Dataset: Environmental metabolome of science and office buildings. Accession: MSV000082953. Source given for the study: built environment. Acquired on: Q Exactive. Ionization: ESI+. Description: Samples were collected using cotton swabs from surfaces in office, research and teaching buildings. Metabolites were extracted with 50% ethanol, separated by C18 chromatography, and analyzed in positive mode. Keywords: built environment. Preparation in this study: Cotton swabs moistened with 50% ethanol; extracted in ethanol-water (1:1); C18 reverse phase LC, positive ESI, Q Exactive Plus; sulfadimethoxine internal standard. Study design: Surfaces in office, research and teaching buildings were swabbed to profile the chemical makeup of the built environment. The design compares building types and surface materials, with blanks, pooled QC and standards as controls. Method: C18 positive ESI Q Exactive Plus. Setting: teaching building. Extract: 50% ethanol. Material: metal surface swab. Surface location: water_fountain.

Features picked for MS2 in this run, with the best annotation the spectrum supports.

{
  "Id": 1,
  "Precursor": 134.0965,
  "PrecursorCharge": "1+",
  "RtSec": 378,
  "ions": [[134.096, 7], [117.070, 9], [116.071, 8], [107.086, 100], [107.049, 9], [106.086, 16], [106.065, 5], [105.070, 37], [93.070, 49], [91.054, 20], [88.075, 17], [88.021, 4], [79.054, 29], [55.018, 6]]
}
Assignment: Composition C9H12N+; not identified further.
Peak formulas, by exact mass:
  134.096 precursor
  117.070 C9H9+ loss of NH3
  107.086 C8H11+ loss of HCN
  106.065 C7H8N+ loss of C2H4
  105.070 C8H9+ loss of CH3N
  93.070 C7H9+ loss of C2H3N
  91.054 C7H7+ loss of C2H5N
  79.054 C6H7+ loss of C3H5N

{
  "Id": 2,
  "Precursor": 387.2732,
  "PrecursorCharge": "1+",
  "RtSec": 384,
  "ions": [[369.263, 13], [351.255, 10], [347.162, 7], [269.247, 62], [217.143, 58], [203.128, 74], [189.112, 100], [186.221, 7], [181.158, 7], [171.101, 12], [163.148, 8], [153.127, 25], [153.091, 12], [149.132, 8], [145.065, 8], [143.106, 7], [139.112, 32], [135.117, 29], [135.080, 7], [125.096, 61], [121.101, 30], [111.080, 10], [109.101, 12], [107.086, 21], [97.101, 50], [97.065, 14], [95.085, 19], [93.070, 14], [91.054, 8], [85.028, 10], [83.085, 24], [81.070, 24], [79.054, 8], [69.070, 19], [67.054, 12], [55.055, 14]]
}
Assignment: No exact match. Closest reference: 16-hydroxypalmitic acid, O=C(O)CCCCCCCCCCCCCCCO ([M+H-H2O]+ 255.2319), shifted by +132.0423 (+C5H8O4). 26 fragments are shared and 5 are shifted. That gives C21H39O6+. Treat the relationship as a lead only.
Peak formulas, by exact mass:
  369.263 C21H37O5+ loss of H2O
  217.143 C11H21O4+
  203.128 C10H19O4+
  189.112 C9H17O4+
  181.158 C12H21O+
  163.148 C12H19+
  153.127 C10H17O+
  149.132 C11H17+
  143.106 C8H15O2+
  139.112 C9H15O+
  135.117 C10H15+
  125.096 C8H13O+
  121.101 C9H13+
  111.080 C7H11O+
  109.101 C8H13+
  107.086 C8H11+
  97.101 C7H13+
  97.065 C6H9O+
  95.085 C7H11+
  93.070 C7H9+
  91.054 C7H7+
  83.085 C6H11+
  81.070 C6H9+
  79.054 C6H7+
  69.070 C5H9+
  67.054 C5H7+
  55.055 C4H7+

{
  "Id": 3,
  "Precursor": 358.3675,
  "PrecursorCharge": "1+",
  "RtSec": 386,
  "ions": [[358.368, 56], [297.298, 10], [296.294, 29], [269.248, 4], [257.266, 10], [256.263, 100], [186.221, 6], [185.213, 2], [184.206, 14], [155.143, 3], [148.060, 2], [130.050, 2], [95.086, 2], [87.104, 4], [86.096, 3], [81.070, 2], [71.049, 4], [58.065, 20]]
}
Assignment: C22H48NO2+; most likely C22H48NO2 as [M]+. No structure assigned.
Peak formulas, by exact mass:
  358.368 precursor
  296.294 C19H38NO+ loss of C3H10O
  256.263 C16H34NO+
  186.221 C12H28N+
  184.206 C12H26N+
  58.065 C3H8N+

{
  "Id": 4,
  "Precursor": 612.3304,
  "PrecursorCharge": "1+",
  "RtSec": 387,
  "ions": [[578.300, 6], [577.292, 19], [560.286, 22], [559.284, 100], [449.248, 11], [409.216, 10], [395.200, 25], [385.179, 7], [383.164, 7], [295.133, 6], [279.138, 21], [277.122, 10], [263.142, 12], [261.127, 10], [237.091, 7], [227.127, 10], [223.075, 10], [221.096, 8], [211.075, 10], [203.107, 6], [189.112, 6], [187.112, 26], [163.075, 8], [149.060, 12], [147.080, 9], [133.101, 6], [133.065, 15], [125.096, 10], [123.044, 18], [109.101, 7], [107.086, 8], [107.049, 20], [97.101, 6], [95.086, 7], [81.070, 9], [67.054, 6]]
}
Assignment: C38H46NO6+; most likely C38H42O6 as [M+NH4]+. No structure assigned.
Peak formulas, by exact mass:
  577.292 C38H41O5+ loss of H2O + NH3
  559.284 C38H39O4+ loss of 2 H2O + NH3
  449.248 C32H33O2+
  409.216 C29H29O2+
  395.200 C28H27O2+
  385.179 C26H25O3+
  383.164 C26H23O3+
  295.133 C19H19O3+
  279.138 C19H19O2+
  277.122 C19H17O2+
  263.142 C19H19O+
  261.127 C19H17O+
  237.091 C16H13O2+
  227.127 C12H19O4+
  223.075 C15H11O2+
  221.096 C16H13O+
  211.075 C14H11O2+
  203.107 C13H15O2+
  189.112 C9H17O4+
  187.112 C13H15O+
  163.075 C10H11O2+
  149.060 C9H9O2+
  147.080 C10H11O+
  133.101 C10H13+
  133.065 C9H9O+
  125.096 C8H13O+
  123.044 C7H7O2+
  109.101 C8H13+
  107.086 C8H11+
  107.049 C7H7O+
  97.101 C7H13+
  95.086 C7H11+
  81.070 C6H9+
  67.054 C5H7+

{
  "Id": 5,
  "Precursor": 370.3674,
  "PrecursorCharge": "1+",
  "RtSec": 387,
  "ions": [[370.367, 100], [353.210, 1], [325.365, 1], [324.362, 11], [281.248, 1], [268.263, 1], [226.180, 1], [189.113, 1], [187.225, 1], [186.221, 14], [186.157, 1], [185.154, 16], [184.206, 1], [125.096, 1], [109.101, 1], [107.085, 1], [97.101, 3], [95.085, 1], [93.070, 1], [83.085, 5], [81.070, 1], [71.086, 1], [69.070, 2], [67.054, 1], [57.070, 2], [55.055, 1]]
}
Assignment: Tentative composition C23H48NO2+.
Peak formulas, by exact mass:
  370.367 precursor
  324.362 C22H46N+ loss of CH2O2
  268.263 C17H34NO+
  186.221 C12H28N+
  185.154 C11H21O2+
  184.206 C12H26N+
  125.096 C8H13O+
  109.101 C8H13+
  107.085 C8H11+
  97.101 C7H13+
  95.085 C7H11+
  83.085 C6H11+
  81.070 C6H9+
  69.070 C5H9+
  67.054 C5H7+
  57.070 C4H9+
  55.055 C4H7+

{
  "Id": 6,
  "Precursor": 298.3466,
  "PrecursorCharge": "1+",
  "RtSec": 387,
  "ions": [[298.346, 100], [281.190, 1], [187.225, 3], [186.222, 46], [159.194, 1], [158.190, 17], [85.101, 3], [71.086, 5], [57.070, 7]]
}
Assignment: C20H44N+; most likely C20H44N as [M]+. No structure assigned. Likely class: Organonitrogen compounds.
Ranked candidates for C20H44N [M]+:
  0.49 Octyl-decyl-dimethylammonium, CCCCCCCCCC[N+](C)(C)CCCCCCCC
  0.51 something else
Peak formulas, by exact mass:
  298.346 precursor
  186.222 C12H28N+
  158.190 C10H24N+
  85.101 C6H13+
  71.086 C5H11+
  57.070 C4H9+

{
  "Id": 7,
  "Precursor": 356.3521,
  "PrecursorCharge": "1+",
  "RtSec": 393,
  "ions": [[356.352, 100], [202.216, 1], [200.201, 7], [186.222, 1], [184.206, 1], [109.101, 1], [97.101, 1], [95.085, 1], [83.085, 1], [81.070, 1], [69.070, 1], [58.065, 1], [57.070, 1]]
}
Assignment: Tentative composition C22H46NO2+.
Peak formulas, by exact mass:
  356.352 precursor
  202.216 C12H28NO+
  200.201 C12H26NO+
  186.222 C12H28N+
  184.206 C12H26N+
  109.101 C8H13+
  97.101 C7H13+
  95.085 C7H11+
  83.085 C6H11+
  81.070 C6H9+
  69.070 C5H9+
  58.065 C3H8N+
  57.070 C4H9+

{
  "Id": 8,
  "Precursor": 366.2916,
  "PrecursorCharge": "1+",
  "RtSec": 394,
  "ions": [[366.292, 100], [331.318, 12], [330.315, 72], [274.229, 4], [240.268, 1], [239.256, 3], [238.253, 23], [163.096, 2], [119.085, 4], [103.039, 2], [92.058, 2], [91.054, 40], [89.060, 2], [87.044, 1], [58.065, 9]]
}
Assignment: C23H41ClN+; most likely C23H40ClN as [M+H]+. No structure assigned. Likely class: Benzene and substituted derivatives.
Peak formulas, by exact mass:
  366.292 precursor
  330.315 C23H40N+ loss of HCl
  274.229 C16H33ClN+ loss of C7H8
  238.253 C16H32N+
  119.085 C9H11+
  91.054 C7H7+
  58.065 C3H8N+

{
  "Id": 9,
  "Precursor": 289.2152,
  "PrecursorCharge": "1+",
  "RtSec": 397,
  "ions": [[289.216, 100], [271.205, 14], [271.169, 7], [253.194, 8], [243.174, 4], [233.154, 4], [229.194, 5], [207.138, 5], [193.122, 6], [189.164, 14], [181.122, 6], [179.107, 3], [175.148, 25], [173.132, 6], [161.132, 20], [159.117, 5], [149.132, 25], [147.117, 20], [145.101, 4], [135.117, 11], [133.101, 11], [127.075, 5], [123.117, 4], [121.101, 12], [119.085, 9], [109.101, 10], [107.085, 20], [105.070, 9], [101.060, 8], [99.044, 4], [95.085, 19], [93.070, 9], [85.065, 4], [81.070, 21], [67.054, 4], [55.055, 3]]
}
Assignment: Composition C19H29O2+; not identified further.
Peak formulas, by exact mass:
  289.216 precursor
  271.205 C19H27O+ loss of H2O
  253.194 C19H25+ loss of 2 H2O
  243.174 C17H23O+ loss of C2H6O
  233.154 C15H21O2+ loss of C4H8
  229.194 C17H25+ loss of C2H4O2
  207.138 C13H19O2+ loss of C6H10
  193.122 C12H17O2+ loss of C7H12
  189.164 C14H21+
  181.122 C11H17O2+
  179.107 C11H15O2+
  175.148 C13H19+
  173.132 C13H17+
  161.132 C12H17+
  159.117 C12H15+
  149.132 C11H17+
  147.117 C11H15+
  145.101 C11H13+
  135.117 C10H15+
  133.101 C10H13+
  127.075 C7H11O2+
  123.117 C9H15+
  121.101 C9H13+
  119.085 C9H11+
  109.101 C8H13+
  107.085 C8H11+
  105.070 C8H9+
  101.060 C5H9O2+
  99.044 C5H7O2+
  95.085 C7H11+
  93.070 C7H9+
  85.065 C5H9O+
  81.070 C6H9+
  67.054 C5H7+
  55.055 C4H7+

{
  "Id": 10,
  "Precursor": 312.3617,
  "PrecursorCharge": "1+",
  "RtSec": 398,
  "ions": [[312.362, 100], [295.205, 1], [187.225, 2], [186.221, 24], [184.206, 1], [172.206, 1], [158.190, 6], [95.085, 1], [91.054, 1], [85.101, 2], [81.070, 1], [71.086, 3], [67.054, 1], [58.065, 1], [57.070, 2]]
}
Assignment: C21H46N+; most likely C21H45N as [M+H]+. No structure assigned. Likely class: Organonitrogen compounds.
Ranked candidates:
  0.46 N-nonan-2-yldodecan-1-amine, CCCCCCCCCCCCNC(C)CCCCCCC as [M+H]+
  0.03 decyl-dimethyl-(7-methyloctyl)azanium, CCCCCCCCCC[N+](C)(C)CCCCCCC(C)C as [M]+
  0.51 something else
Peak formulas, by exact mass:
  312.362 precursor
  186.221 C12H28N+
  158.190 C10H24N+
  85.101 C6H13+
  71.086 C5H11+
  57.070 C4H9+

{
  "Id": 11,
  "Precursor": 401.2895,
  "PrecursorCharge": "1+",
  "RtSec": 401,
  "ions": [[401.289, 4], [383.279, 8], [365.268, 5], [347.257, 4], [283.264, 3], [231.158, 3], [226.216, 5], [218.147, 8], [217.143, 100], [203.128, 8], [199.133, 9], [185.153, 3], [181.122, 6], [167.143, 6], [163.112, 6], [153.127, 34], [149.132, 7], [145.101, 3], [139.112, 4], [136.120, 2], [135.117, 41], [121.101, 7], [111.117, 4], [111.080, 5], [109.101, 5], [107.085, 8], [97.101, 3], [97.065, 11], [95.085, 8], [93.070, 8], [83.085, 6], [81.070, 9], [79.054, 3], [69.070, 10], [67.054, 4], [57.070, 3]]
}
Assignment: C22H41O6+; most likely C22H40O6 as [M+H]+. No structure assigned. Likely class: Fatty Acyls.
Peak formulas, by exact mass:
  401.289 precursor
  383.279 C22H39O5+ loss of H2O
  365.268 C22H37O4+ loss of 2 H2O
  217.143 C11H21O4+
  203.128 C10H19O4+
  199.133 C11H19O3+
  181.122 C11H17O2+
  167.143 C11H19O+
  163.112 C11H15O+
  153.127 C10H17O+
  149.132 C11H17+
  139.112 C9H15O+
  135.117 C10H15+
  121.101 C9H13+
  111.080 C7H11O+
  109.101 C8H13+
  107.085 C8H11+
  97.065 C6H9O+
  95.085 C7H11+
  93.070 C7H9+
  83.085 C6H11+
  81.070 C6H9+
  69.070 C5H9+
  67.054 C5H7+

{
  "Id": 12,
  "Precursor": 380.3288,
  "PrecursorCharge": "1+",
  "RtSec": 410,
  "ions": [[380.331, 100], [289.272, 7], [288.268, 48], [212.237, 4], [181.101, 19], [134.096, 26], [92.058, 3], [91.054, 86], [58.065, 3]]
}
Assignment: C27H42N+; most likely C27H42N as [M]+. No structure assigned. Likely class: Benzene and substituted derivatives.
Ranked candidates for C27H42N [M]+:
  0.48 dibenzyl-dodecyl-methylazanium, CCCCCCCCCCCC[N+](C)(Cc1ccccc1)Cc1ccccc1
  0.52 something else
Peak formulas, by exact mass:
  380.331 precursor
  288.268 C20H34N+ loss of C7H8
  212.237 C14H30N+
  181.101 C14H13+
  134.096 C9H12N+
  91.054 C7H7+

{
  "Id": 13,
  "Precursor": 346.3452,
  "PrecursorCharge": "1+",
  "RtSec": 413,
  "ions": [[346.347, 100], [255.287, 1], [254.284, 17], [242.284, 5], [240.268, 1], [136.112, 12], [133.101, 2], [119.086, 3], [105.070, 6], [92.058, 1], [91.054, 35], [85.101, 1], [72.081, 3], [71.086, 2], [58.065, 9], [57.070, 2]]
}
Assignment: Composition C24H44N+; not identified further. Likely class: Benzene and substituted derivatives.
Ranked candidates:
  0.39 benzyl-dimethyl-pentadecylazanium, CCCCCCCCCCCCCCC[N+](C)(C)Cc1ccccc1 as [M]+
  0.10 N-benzylheptadecan-1-amine, CCCCCCCCCCCCCCCCCNCc1ccccc1 as [M+H]+
  0.03 N-benzyl-N-methylhexadecan-1-amine, CCCCCCCCCCCCCCCCN(C)Cc1ccccc1 as [M+H]+
  0.48 something else
Peak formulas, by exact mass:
  346.347 precursor
  254.284 C17H36N+ loss of C7H8
  242.284 C16H36N+
  136.112 C9H14N+
  133.101 C10H13+
  119.086 C9H11+
  105.070 C8H9+
  91.054 C7H7+
  72.081 C4H10N+
  71.086 C5H11+
  58.065 C3H8N+
  57.070 C4H9+

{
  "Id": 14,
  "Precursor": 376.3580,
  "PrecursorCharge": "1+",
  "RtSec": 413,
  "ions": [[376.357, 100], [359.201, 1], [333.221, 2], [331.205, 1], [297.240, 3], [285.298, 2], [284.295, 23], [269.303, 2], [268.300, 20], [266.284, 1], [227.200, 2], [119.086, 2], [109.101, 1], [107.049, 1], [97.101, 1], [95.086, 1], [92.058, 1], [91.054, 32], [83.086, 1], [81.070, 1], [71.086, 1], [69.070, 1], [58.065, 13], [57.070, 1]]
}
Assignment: C25H46NO+; most likely C25H46NO as [M]+. No structure assigned. Likely class: Benzene and substituted derivatives.
Ranked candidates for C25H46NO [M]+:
  0.46 benzyl-(2-hydroxyhexadecyl)-dimethylazanium, CCCCCCCCCCCCCCC(O)C[N+](C)(C)Cc1ccccc1
  0.54 something else
Peak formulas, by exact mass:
  376.357 precursor
  284.295 C18H38NO+ loss of C7H8
  268.300 C18H38N+
  119.086 C9H11+
  91.054 C7H7+
  69.070 C5H9+
  58.065 C3H8N+

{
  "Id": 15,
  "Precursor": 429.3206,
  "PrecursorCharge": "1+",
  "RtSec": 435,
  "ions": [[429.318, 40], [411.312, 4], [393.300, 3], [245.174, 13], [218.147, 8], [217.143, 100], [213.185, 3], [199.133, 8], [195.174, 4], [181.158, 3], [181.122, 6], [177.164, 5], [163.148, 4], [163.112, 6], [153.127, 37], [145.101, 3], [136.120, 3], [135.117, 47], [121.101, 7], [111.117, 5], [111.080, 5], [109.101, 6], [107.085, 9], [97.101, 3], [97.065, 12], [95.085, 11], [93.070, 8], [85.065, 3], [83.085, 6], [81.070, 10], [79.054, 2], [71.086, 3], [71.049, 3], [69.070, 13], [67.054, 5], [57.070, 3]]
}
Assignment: C24H45O6+; most likely C24H44O6 as [M+H]+. No structure assigned. Likely class: Fatty Acyls.
Ranked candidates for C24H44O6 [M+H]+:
  0.10 O=C(O)CCCCCCCCCCCCOC(=O)CCCCCCCCCC(=O)O (in silico)
  0.90 something else
Peak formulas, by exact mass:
  429.318 precursor
  245.174 C13H25O4+
  217.143 C11H21O4+
  199.133 C11H19O3+
  181.122 C11H17O2+
  177.164 C13H21+
  163.148 C12H19+
  163.112 C11H15O+
  153.127 C10H17O+
  135.117 C10H15+
  121.101 C9H13+
  111.117 C8H15+
  111.080 C7H11O+
  109.101 C8H13+
  107.085 C8H11+
  97.065 C6H9O+
  95.085 C7H11+
  93.070 C7H9+
  83.085 C6H11+
  81.070 C6H9+
  69.070 C5H9+
  67.054 C5H7+

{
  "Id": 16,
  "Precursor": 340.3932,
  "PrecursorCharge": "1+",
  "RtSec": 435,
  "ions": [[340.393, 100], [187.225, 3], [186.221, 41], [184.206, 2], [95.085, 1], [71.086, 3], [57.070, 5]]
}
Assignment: Composition C23H50N+; not identified further. Likely class: Organonitrogen compounds.
Ranked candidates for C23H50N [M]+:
  0.30 decyl-dimethyl-undecylazanium, CCCCCCCCCCC[N+](C)(C)CCCCCCCCCC
  0.03 decyl-dimethyl-undecan-2-ylazanium, CCCCCCCCCC[N+](C)(C)C(C)CCCCCCCCC
  0.67 something else
Peak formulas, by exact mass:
  340.393 precursor
  186.221 C12H28N+
  184.206 C12H26N+
  71.086 C5H11+
  57.070 C4H9+

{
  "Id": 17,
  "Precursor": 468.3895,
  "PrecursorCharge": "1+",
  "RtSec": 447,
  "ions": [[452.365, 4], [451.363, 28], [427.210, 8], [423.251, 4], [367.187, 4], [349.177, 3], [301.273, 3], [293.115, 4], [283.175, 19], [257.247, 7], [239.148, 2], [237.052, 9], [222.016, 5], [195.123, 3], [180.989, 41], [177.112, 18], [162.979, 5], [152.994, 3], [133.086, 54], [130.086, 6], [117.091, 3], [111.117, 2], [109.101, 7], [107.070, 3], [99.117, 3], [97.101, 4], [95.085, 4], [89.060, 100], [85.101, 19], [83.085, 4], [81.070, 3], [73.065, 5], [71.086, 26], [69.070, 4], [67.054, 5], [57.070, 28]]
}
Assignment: C24H54NO7+; most likely C24H50O7 as [M+NH4]+. No structure assigned. Likely class: Organooxygen compounds.
Ranked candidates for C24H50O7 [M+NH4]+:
  0.44 Hexaethylene glycol monododecyl ether, CCCCCCCCCCCCOCCOCCOCCOCCOCCOCCO
  0.56 something else
Peak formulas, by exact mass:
  451.363 C24H51O7+ loss of NH3
  283.175 C12H27O7+
  257.247 C16H33O2+
  109.101 C8H13+
  97.101 C7H13+
  85.101 C6H13+
  73.065 C4H9O+
  71.086 C5H11+
  67.054 C5H7+
  57.070 C4H9+

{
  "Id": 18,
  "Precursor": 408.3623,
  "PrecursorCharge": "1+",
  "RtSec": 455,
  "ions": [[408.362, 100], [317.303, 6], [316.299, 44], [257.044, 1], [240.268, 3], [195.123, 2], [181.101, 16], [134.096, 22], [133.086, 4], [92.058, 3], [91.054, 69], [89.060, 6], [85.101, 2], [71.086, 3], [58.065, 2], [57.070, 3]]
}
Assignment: C29H46N+; most likely C29H46N as [M]+. No structure assigned. Likely class: Benzene and substituted derivatives.
Ranked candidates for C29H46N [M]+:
  0.17 CCCCCCCCCCCCCC[N+](C)(Cc1ccccc1)Cc1ccccc1 (in silico)
  0.83 something else
Peak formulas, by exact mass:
  408.362 precursor
  316.299 C22H38N+ loss of C7H8
  240.268 C16H34N+
  181.101 C14H13+
  134.096 C9H12N+
  91.054 C7H7+
  71.086 C5H11+
  57.070 C4H9+
